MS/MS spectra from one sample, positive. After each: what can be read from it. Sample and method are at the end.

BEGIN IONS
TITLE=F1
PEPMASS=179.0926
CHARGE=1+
137.0821 999 C6H9N4+ loss of C2H2O
95.0608 354 C5H7N2+ loss of C3H4N2O
179.0924 121 C8H11N4O+ precursor
68.0501 88 C4H6N+
161.0824 59 C8H9N4+ loss of H2O
120.0556 59 C6H6N3+ loss of C2H5NO
110.0717 36
69.0452 22
END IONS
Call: Ion formula C8H11N4O+; adduct and structure open. It comes off at 0.1 min.

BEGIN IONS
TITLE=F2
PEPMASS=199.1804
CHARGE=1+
74.0970 999 C4H12N+
100.0760 295 C5H10NO+ loss of C6H13N
199.1806 237 C11H23N2O+ precursor
83.0859 54 C6H11+
72.0452 54 C3H6NO+
69.0705 34
117.1021 28
101.8929 25
55.0549 25
END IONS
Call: Ion C11H23N2O+, likely [M+H]+ of C11H22N2O; structure open. Class: Organic carbonic acids and derivatives. It comes off at 0.1 min.
Candidates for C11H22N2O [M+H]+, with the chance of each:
  3-cyclohexyl-1,1-diethylurea, CCN(CC)C(=O)NC1CCCCC1: 0.20
  something else: 0.80

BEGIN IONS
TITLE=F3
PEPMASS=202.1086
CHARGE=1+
161.0822 999 C8H9N4+ loss of C2H3N
179.0926 519
132.0563 62 C7H6N3+ loss of C3H6N2
120.0555 59 C6H6N3+ loss of C4H6N2
202.1070 46 C10H12N5+ precursor
END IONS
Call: Ion formula C10H12N5+; adduct and structure open. It comes off at 0.1 min.

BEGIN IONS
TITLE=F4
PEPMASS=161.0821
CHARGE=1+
161.0822 999 C8H9N4+ precursor
120.0558 904 C6H6N3+ loss of C2H3N
93.0452 797 C5H5N2+ loss of C3H4N2
68.0501 487 C4H6N+ loss of C4H3N3
96.0448 284
121.0637 274 C6H7N3+•
95.0608 226 C5H7N2+ loss of C3H2N2
79.0297 220 C4H3N2+ loss of C4H6N2
119.0606 213 C7H7N2+ loss of CH2N2
134.0714 212 C7H8N3+ loss of HCN
END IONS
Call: Ion formula C8H9N4+; adduct and structure open. It comes off at 0.1 min.

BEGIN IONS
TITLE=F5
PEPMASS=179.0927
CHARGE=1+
137.0822 999 C6H9N4+ loss of C2H2O
95.0608 367 C5H7N2+ loss of C3H4N2O
179.0925 126 C8H11N4O+ precursor
68.0501 107 C4H6N+
161.0821 61 C8H9N4+ loss of H2O
120.0559 60 C6H6N3+ loss of C2H5NO
110.0716 35
96.0561 20
END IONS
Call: Ion formula C8H11N4O+; adduct and structure open. It comes off at 0.1 min.

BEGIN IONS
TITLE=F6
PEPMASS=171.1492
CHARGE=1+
89.0714 999 C3H9N2O+ loss of C6H10
72.0450 904 C3H6NO+ loss of C6H13N
171.1493 850 C9H19N2O+ precursor
83.0860 274 C6H11+ loss of C3H8N2O
55.0549 111 C4H7+
END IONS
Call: Ion C9H19N2O+, likely [M+H]+ of C9H18N2O; structure open. It comes off at 0.1 min.
Candidates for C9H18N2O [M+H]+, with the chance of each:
  3-Cyclohexyl-1,1-dimethylurea, CN(C)C(=O)NC1CCCCC1: 0.14
  something else: 0.86

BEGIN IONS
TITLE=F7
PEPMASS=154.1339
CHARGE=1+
57.0454 999 C2H5N2+ loss of C6H11N
154.1339 692 C8H16N3+ precursor
98.0717 427 C4H8N3+ loss of C4H8
113.1075 146 C6H13N2+ loss of C2H3N
57.0705 138 C4H9+ loss of C4H7N3
71.0609 45 C3H7N2+ loss of C5H9N
96.0811 39
72.0812 24
81.0452 21
END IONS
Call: Ion C8H16N3+, likely [M+H]+ of C8H15N3; structure open. It comes off at 0.2 min.

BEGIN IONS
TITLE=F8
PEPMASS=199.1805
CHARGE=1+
74.0970 999 C4H12N+
100.0760 293 C5H10NO+ loss of C6H13N
199.1802 232 C11H23N2O+ precursor
83.0857 81 C6H11+
55.0550 60 C4H7+
72.0450 48 C3H6NO+
69.0705 31
67.0025 24
156.0970 22
END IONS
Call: Ion C11H23N2O+, likely [M+H]+ of C11H22N2O; structure open. Class: Organic carbonic acids and derivatives. It comes off at 0.2 min.
Candidates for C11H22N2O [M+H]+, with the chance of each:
  3-cyclohexyl-1,1-diethylurea, CCN(CC)C(=O)NC1CCCCC1: 0.20
  something else: 0.80

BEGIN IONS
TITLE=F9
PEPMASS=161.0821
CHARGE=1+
161.0821 999 C8H9N4+ precursor
120.0558 930 C6H6N3+ loss of C2H3N
93.0451 817 C5H5N2+ loss of C3H4N2
68.0501 515 C4H6N+ loss of C4H3N3
96.0448 302
121.0636 267 C6H7N3+•
79.0296 240 C4H3N2+ loss of C4H6N2
95.0608 220 C5H7N2+ loss of C3H2N2
134.0713 215 C7H8N3+ loss of HCN
119.0605 194 C7H7N2+ loss of CH2N2
END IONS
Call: Ion formula C8H9N4+; adduct and structure open. It comes off at 0.2 min.

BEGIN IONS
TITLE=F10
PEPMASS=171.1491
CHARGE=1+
89.0714 999 C3H9N2O+ loss of C6H10
72.0450 883 C3H6NO+ loss of C6H13N
171.1492 733 C9H19N2O+ precursor
83.0862 270 C6H11+ loss of C3H8N2O
55.0549 142 C4H7+
69.0703 23
END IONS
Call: Ion C9H19N2O+, likely [M+H]+ of C9H18N2O; structure open. It comes off at 0.2 min.
Candidates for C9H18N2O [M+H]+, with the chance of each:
  3-Cyclohexyl-1,1-dimethylurea, CN(C)C(=O)NC1CCCCC1: 0.14
  something else: 0.86

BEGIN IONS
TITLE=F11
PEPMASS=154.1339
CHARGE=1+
57.0454 999 C2H5N2+ loss of C6H11N
154.1340 695 C8H16N3+ precursor
98.0717 440 C4H8N3+ loss of C4H8
113.1077 144 C6H13N2+ loss of C2H3N
57.0706 137 C4H9+ loss of C4H7N3
71.0609 44 C3H7N2+ loss of C5H9N
96.0813 26
55.0549 26
112.0508 24
END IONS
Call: Ion C8H16N3+, likely [M+H]+ of C8H15N3; structure open. It comes off at 0.2 min.

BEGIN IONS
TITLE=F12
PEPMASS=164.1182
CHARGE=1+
164.1183 999 C9H14N3+ precursor
123.0919 513 C7H11N2+ loss of C2H3N
82.0656 199 C5H8N+ loss of C4H6N2
88.0219 44
116.0528 36
115.0219 29
END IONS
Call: Ion formula C9H14N3+; adduct and structure open. It comes off at 0.3 min.

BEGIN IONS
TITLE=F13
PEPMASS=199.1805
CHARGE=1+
74.0970 999 C4H12N+
100.0762 277 C5H10NO+ loss of C6H13N
199.1803 213 C11H23N2O+ precursor
83.0862 67 C6H11+
72.0451 57 C3H6NO+
55.0550 39
69.0706 33
148.0007 26
END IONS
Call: Ion C11H23N2O+, likely [M+H]+ of C11H22N2O; structure open. Class: Organic carbonic acids and derivatives. It comes off at 0.3 min.
Candidates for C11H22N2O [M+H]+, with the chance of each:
  3-cyclohexyl-1,1-diethylurea, CCN(CC)C(=O)NC1CCCCC1: 0.20
  something else: 0.80

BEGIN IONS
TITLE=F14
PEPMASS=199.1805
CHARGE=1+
74.0970 999 C4H12N+
100.0761 324 C5H10NO+ loss of C6H13N
199.1805 258 C11H23N2O+ precursor
72.0451 76 C3H6NO+
83.0861 73 C6H11+
55.0551 34
146.9614 24
117.1028 23
175.9610 22
END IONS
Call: Ion C11H23N2O+, likely [M+H]+ of C11H22N2O; structure open. Class: Organic carbonic acids and derivatives. It comes off at 0.5 min.
Candidates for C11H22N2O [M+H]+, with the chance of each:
  3-cyclohexyl-1,1-diethylurea, CCN(CC)C(=O)NC1CCCCC1: 0.20
  something else: 0.80

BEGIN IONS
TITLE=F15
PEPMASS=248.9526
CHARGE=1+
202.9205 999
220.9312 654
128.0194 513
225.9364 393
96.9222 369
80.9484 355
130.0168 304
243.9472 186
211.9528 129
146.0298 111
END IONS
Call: Not annotated. It comes off at 0.7 min.

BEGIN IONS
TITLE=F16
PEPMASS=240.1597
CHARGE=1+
240.1594 999 C13H22NO3+ precursor
222.1499 56 C13H20NO2+ loss of H2O
180.1376 51
222.0766 49
150.0912 43 C9H12NO+ loss of C4H10O2
194.0815 29
223.8590 22
166.0860 21 C9H12NO2+ loss of C4H10O
148.0756 20
176.0709 20
END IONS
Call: Ion formula C13H22NO3+; adduct and structure open. It comes off at 0.9 min.

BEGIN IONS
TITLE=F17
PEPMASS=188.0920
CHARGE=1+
84.0449 999 C4H6NO+
126.0551 424 C6H8NO2+ loss of C2H6O2
128.0708 254 C6H10NO2+ loss of C2H4O2
188.0909 213 C8H14NO4+ precursor
83.0496 196 C5H7O+
111.0444 173 C6H7O2+ loss of C2H7NO2
60.0451 156 C2H6NO+
85.0289 145 C4H5O2+
86.0607 123 C4H8NO+
167.0555 118
END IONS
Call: Ion formula C8H14NO4+; adduct and structure open. Class: Organooxygen compounds. It comes off at 1.0 min.

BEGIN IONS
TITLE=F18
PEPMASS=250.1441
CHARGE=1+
250.1438 999 C14H20NO3+ precursor
126.0550 52 C6H8NO2+
98.0606 52 C5H8NO+
138.0554 50 C7H8NO2+
232.0962 47
232.1335 45 C14H18NO2+ loss of H2O
140.0707 39 C7H10NO2+
176.1077 39 C11H14NO+ loss of C3H6O2
190.1234 36 C12H16NO+ loss of C2H4O2
204.1015 35 C12H14NO2+ loss of C2H6O
END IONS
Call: Ion formula C14H20NO3+; adduct and structure open. It comes off at 1.1 min.

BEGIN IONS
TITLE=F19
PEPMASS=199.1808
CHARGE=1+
74.0971 999 C4H12N+
199.1806 340 C11H23N2O+ precursor
100.0761 275 C5H10NO+ loss of C6H13N
114.0916 108 C6H12NO+ loss of C5H11N
194.0431 70
83.0863 61 C6H11+
72.0450 59 C3H6NO+
181.0978 53
157.0974 44
58.0658 43 C3H8N+
END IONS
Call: Ion C11H23N2O+, likely [M+H]+ of C11H22N2O; structure open. Class: Organic carbonic acids and derivatives. It comes off at 1.1 min.
Candidates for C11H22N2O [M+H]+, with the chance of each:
  3-cyclohexyl-1,1-diethylurea, CCN(CC)C(=O)NC1CCCCC1: 0.20
  something else: 0.80

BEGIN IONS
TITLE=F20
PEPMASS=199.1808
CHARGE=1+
74.0971 999 C4H12N+
100.0761 325 C5H10NO+ loss of C6H13N
199.1799 294 C11H23N2O+ precursor
83.0860 74 C6H11+
96.0810 71 C6H10N+
194.0425 64
72.0449 49 C3H6NO+
138.0919 29
114.0915 28
111.0440 27
END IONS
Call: Ion C11H23N2O+, likely [M+H]+ of C11H22N2O; structure open. Class: Organic carbonic acids and derivatives. It comes off at 1.2 min.
Candidates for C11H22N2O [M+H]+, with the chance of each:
  3-cyclohexyl-1,1-diethylurea, CCN(CC)C(=O)NC1CCCCC1: 0.20
  something else: 0.80

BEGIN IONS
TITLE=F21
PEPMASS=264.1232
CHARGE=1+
264.1233 999 C14H18NO4+ precursor
144.0658 204 C6H10NO3+
196.0969 61 C10H14NO3+ loss of C4H4O
246.1119 54
218.1171 49
218.0824 37 C12H12NO3+ loss of C2H6O
204.1012 32
84.0449 29 C4H6NO+
222.1127 29 C12H16NO3+ loss of C2H2O
160.1119 28 C11H14N+
END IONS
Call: Ion C14H18NO4+, likely [M+H]+ of C14H17NO4; structure open. It comes off at 1.2 min.

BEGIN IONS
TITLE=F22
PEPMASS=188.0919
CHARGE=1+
128.0708 999 C6H10NO2+ loss of C2H4O2
111.0444 437 C6H7O2+ loss of C2H7NO2
84.0449 246 C4H6NO+
170.0811 212 C8H12NO3+ loss of H2O
146.0811 176 C6H12NO3+ loss of C2H2O
83.0497 158 C5H7O+
86.0606 158 C4H8NO+
110.0603 130 C6H8NO+ loss of C2H6O3
126.0552 129 C6H8NO2+ loss of C2H6O2
188.0912 117 C8H14NO4+ precursor
END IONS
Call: Ion formula C8H14NO4+; adduct and structure open. Class: Organooxygen compounds. It comes off at 1.2 min.

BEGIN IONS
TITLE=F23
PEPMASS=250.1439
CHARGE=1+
250.1432 999 C14H20NO3+ precursor
126.0552 94 C6H8NO2+
232.1335 64 C14H18NO2+ loss of H2O
232.0961 51
204.1021 45 C12H14NO2+ loss of C2H6O
176.1067 38 C11H14NO+ loss of C3H6O2
84.0448 36 C4H6NO+
220.2681 35
98.0600 34 C5H8NO+
182.0818 31 C9H12NO3+ loss of C5H8
END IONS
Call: Ion formula C14H20NO3+; adduct and structure open. It comes off at 1.2 min.

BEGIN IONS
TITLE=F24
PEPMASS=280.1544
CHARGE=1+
280.1544 999 C15H22NO4+ precursor
138.1277 69 C9H16N+
262.1090 53
262.1443 43 C15H20NO3+ loss of H2O
220.1336 40 C13H18NO2+ loss of C2H4O2
262.0726 33
74.0968 33 C4H12N+
234.1116 28
216.1015 23 C13H14NO2+ loss of C2H8O2
206.0811 23 C11H12NO3+ loss of C4H10O
END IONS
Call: Ion formula C15H22NO4+; adduct and structure open. It comes off at 1.2 min.

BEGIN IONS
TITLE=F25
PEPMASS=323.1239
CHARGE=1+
323.1233 999 C15H19N2O6+ precursor
74.0970 541 C4H12N+
305.1136 526 C15H17N2O5+ loss of H2O
277.1173 176
287.1017 128
260.0925 111 C14H14NO4+ loss of CH5NO2
126.0552 100 C6H8NO2+
305.0757 92
136.0760 92 C8H10NO+
57.0707 88 C4H9+
END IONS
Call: Ion formula C15H19N2O6+; adduct and structure open. It comes off at 1.2 min.

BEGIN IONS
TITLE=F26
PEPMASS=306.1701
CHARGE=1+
306.1692 999 C17H24NO4+ precursor
274.1445 117 C16H20NO3+ loss of CH4O
96.0810 90 C6H10N+
74.0966 54 C4H12N+
219.9724 46
288.1585 30
260.1299 26
190.1230 25 C12H16NO+
289.1164 25
228.1382 22 C15H18NO+ loss of C2H6O3
END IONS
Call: Ion formula C17H24NO4+; adduct and structure open. It comes off at 1.3 min.

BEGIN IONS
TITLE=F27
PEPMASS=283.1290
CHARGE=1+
283.1290 999 C13H19N2O5+ precursor
265.1185 300 C13H17N2O4+ loss of H2O
268.9783 162
220.0150 160
233.0919 146 C12H13N2O3+ loss of CH6O2
251.1031 143 C12H15N2O4+ loss of CH4O
265.0830 123
215.0824 87 C12H11N2O2+ loss of CH8O3
237.1242 84 C12H17N2O3+ loss of CH2O2
247.1076 83 C13H15N2O3+ loss of 2 H2O
END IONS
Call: Ion formula C13H19N2O5+; adduct and structure open. It comes off at 1.3 min.

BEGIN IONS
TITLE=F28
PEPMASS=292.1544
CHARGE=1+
292.1543 999 C16H22NO4+ precursor
274.1435 110 C16H20NO3+ loss of H2O
74.0971 42 C4H12N+
96.0808 39 C6H10N+
274.1138 33
219.8754 31
274.1749 30
219.8994 29
256.1334 28 C16H18NO2+ loss of 2 H2O
218.1168 23
END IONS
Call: Ion formula C16H22NO4+; adduct and structure open. It comes off at 1.3 min.

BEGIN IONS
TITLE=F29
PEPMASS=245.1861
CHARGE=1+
100.1125 999 C6H14N+
245.1862 392 C12H25N2O3+ precursor
209.1649 122 C12H21N2O+ loss of 2 H2O
198.9263 71
117.1388 69 C6H17N2+
203.1024 65
227.1753 60 C12H23N2O2+ loss of H2O
128.0193 60
216.9367 59
83.0858 56 C6H11+
END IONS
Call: Ion C12H25N2O3+, likely [M+H]+ of C12H24N2O3; structure open. It comes off at 1.3 min.
Candidates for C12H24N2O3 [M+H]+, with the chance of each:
  6-(6-aminohexylamino)-6-oxohexanoic acid, NCCCCCCNC(=O)CCCCC(=O)O (in silico): 0.19
  something else: 0.81

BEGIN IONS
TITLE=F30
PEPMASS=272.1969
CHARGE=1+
100.1125 999 C6H14N+
272.1942 214
209.1649 186 C12H21N2O+ loss of CH5NO2
227.1759 86 C12H23N2O2+ loss of CH3NO
74.0971 85 C4H12N+
83.0862 79 C6H11+
55.0549 72 C4H7+
244.2017 49 C12H26N3O2+ loss of CO
255.1701 41 C13H23N2O3+ loss of NH3
128.1074 40
END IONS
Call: Ion C13H26N3O3+, likely [M+H]+ of C13H25N3O3; structure open. It comes off at 1.3 min.

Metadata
Source given for the study: environmental samples
Instrument: Q Exactive
Preparation in this study: PPL solid-phase extraction of seawater DOM; stored at -80 C for two months; untargeted LC-MS/MS in positive mode on Q Exactive.
Method: LC-MS/MS positive mode, Q Exactive
Material: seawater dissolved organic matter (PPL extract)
Setting: shipboard incubation experiment
Dataset: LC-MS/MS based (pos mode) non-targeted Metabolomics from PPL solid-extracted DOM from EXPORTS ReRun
Keywords: dom, EXPORTS, Marine Metabolomics
Accession: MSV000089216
